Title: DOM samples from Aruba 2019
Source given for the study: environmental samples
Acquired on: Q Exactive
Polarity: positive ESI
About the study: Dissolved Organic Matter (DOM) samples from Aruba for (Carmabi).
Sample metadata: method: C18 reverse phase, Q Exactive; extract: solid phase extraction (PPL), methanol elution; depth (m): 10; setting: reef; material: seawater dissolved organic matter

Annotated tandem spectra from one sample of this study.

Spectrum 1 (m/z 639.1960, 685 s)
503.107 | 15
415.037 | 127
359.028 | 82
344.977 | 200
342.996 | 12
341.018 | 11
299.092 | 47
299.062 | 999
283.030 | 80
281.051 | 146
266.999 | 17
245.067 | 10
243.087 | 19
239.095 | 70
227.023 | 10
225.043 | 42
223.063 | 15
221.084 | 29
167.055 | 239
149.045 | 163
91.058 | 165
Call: Not annotated.

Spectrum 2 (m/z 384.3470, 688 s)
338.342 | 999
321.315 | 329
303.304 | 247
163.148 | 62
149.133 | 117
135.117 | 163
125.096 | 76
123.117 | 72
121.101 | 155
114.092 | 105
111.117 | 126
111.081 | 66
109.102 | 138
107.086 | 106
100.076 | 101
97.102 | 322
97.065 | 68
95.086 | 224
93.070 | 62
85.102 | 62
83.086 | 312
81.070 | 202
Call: C23H46NO3+; most likely C23H45NO3 as [M+H]+. No structure assigned. Estimated probability 0.98.
Structure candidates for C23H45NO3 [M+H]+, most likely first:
23-amino-23-oxotricosanoic acid, NC(=O)CCCCCCCCCCCCCCCCCCCCCC(=O)O, p=14%
none of these, p=86%
Fragment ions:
81.070 C6H9+
83.086 C6H11+
85.102 C6H13+
93.070 C7H9+
95.086 C7H11+
97.065 C6H9O+
97.102 C7H13+
100.076 C5H10NO+
107.086 C8H11+
109.102 C8H13+
111.081 C7H11O+
111.117 C8H15+
114.092 C6H12NO+
121.101 C9H13+
123.117 C9H15+
125.096 C8H13O+
135.117 C10H15+
149.133 C11H17+
163.148 C12H19+
303.304 C22H39+
321.315 C22H41O+
338.342 C22H44NO+

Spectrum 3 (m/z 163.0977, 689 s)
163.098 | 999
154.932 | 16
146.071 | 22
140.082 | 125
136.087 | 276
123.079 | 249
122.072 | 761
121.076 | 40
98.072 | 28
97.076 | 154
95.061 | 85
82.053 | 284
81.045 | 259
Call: Ion formula C8H11N4+; adduct and structure open. Estimated probability 1.00.
Fragment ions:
81.045 C4H5N2+
95.061 C5H7N2+
97.076 C5H9N2+
121.076 C7H9N2+
122.072 C6H8N3+
123.079 C6H9N3+•
136.087 C7H10N3+
163.098 C8H11N4+ (precursor)

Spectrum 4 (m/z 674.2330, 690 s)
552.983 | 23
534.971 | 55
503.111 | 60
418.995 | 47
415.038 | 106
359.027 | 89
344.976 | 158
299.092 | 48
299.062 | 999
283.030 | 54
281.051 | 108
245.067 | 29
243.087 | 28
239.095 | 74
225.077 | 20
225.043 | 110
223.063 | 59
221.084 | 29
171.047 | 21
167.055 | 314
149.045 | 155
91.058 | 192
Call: No annotation.

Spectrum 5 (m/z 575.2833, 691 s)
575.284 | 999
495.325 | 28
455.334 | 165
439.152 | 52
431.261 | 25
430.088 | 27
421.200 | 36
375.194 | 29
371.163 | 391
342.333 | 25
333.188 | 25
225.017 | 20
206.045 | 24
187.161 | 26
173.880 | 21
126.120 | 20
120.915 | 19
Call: Unknown.

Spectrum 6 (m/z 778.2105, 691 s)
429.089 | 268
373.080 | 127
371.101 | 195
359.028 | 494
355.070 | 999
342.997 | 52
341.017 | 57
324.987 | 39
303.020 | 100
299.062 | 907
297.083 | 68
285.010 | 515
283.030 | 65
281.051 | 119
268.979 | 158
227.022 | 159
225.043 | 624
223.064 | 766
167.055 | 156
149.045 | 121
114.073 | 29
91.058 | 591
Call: No confident match or formula.

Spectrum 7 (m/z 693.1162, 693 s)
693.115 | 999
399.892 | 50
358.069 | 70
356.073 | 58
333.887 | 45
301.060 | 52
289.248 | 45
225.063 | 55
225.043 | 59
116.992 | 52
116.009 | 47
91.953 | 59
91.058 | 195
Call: Unknown.

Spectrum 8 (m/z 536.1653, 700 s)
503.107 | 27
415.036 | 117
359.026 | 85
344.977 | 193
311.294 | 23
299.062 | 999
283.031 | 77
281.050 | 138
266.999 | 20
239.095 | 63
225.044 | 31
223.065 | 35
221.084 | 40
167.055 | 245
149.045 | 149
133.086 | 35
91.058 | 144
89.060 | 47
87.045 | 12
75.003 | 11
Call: No confident match or formula.

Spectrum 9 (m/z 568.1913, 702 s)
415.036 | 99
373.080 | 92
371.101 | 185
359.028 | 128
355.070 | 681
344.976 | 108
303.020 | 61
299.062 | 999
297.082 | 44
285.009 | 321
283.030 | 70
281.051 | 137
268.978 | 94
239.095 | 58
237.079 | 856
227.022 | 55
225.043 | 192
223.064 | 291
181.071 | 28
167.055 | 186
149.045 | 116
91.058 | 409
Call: Not annotated.

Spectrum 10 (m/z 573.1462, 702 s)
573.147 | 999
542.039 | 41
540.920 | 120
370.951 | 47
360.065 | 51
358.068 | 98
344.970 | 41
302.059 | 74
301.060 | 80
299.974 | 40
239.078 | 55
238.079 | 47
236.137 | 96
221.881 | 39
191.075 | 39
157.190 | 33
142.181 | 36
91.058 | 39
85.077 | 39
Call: Not annotated.

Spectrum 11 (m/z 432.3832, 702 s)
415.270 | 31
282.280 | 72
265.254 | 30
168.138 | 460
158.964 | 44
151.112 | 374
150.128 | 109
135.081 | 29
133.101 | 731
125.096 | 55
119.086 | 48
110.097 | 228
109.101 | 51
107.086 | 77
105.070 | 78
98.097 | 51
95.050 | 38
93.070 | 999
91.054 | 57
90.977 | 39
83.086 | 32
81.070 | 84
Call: C28H50NO2+; most likely C28H49NO2 as [M+H]+. No structure assigned. Estimated probability 0.76.
Fragment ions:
81.070 C6H9+
91.054 C7H7+
93.070 C7H9+
98.097 C6H12N+
105.070 C8H9+
107.086 C8H11+
109.101 C8H13+
110.097 C7H12N+
119.086 C9H11+
125.096 C8H13O+
133.101 C10H13+
150.128 C10H16N+
151.112 C10H15O+
168.138 C10H18NO+
282.280 C18H36NO+

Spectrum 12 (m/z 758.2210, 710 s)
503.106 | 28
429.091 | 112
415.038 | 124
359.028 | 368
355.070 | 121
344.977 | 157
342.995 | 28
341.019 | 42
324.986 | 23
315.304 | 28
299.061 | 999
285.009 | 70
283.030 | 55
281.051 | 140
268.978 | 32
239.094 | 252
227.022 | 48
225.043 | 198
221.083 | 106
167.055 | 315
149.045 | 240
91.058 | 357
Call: Unknown.

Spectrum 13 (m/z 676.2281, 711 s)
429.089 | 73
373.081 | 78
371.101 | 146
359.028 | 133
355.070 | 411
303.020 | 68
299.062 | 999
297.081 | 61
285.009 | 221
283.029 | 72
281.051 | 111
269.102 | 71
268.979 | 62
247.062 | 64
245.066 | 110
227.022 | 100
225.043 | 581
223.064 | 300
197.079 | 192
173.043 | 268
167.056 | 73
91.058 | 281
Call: Unassigned.

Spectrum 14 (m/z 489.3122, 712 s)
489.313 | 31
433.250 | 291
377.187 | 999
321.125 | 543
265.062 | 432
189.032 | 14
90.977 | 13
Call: Ion formula C29H46O4P+; adduct and structure open. Likely class: Organic phosphoric acids and derivatives. Estimated probability 0.99.
Fragment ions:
265.062 C13H14O4P+
321.125 C17H22O4P+
377.187 C21H30O4P+
433.250 C25H38O4P+
489.313 C29H46O4P+ (precursor)

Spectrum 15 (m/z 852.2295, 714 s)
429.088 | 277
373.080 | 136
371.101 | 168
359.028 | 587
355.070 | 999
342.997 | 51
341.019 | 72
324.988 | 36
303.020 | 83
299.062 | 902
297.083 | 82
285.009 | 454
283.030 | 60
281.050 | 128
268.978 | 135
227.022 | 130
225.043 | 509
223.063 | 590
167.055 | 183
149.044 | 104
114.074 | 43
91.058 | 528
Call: No confident match or formula.

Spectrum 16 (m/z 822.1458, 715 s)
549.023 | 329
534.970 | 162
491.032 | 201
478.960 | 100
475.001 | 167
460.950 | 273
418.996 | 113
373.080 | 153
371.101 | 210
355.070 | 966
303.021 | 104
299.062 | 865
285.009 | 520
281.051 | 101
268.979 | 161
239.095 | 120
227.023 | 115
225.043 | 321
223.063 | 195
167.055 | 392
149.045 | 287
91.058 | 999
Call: Unassigned.

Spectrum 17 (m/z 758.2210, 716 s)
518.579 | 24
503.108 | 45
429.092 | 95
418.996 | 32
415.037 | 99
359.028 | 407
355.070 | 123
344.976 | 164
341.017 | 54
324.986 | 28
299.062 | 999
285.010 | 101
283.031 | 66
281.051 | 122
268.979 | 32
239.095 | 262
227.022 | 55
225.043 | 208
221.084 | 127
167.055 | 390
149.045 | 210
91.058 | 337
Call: No annotation.

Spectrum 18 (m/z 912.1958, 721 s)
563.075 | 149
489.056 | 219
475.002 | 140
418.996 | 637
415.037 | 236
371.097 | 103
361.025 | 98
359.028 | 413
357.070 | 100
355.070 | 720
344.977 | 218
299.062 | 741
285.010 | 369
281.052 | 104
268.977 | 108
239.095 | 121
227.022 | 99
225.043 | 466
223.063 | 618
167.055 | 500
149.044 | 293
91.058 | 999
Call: No annotation.

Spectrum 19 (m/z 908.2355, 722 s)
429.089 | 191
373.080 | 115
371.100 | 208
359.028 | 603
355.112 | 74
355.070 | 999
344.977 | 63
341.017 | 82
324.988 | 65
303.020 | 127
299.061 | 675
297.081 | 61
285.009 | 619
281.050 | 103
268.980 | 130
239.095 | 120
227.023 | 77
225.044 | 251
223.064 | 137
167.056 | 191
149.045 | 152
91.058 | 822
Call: Unknown.

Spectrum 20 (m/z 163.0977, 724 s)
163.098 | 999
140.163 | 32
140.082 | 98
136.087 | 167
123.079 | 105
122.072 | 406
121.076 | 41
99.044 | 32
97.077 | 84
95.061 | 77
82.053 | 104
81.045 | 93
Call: Ion formula C8H11N4+; adduct and structure open. Estimated probability 1.00.
Fragment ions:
81.045 C4H5N2+
95.061 C5H7N2+
97.077 C5H9N2+
121.076 C7H9N2+
122.072 C6H8N3+
123.079 C6H9N3+•
136.087 C7H10N3+
163.098 C8H11N4+ (precursor)

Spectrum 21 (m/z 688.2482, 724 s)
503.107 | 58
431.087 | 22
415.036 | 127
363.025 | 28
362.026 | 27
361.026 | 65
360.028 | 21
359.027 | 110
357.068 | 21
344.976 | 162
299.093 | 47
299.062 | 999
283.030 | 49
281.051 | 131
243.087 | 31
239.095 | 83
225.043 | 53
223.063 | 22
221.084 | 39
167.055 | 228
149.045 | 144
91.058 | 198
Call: No annotation.

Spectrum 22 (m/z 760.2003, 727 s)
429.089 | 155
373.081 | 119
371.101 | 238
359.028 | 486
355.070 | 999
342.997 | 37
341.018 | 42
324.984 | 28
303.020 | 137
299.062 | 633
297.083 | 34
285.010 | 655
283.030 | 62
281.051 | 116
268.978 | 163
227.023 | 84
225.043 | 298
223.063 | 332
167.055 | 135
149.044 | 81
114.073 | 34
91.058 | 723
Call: No confident match or formula.

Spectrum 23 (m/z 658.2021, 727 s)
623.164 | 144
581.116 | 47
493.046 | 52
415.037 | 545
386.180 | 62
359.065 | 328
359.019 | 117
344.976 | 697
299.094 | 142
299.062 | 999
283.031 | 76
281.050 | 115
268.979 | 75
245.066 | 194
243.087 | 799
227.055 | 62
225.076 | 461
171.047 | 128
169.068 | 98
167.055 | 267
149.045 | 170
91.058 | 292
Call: No annotation.

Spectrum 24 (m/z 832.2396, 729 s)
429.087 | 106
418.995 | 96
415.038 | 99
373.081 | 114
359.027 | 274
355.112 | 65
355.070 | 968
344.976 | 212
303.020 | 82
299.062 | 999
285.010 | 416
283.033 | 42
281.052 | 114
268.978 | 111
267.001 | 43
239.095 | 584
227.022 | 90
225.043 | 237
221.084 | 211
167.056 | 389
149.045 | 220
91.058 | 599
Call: Not annotated.

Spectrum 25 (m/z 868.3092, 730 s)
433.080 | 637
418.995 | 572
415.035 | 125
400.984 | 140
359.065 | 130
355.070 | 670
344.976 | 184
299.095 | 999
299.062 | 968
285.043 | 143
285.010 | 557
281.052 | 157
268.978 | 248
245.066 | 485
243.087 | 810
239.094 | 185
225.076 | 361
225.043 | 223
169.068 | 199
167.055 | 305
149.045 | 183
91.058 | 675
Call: Not annotated.
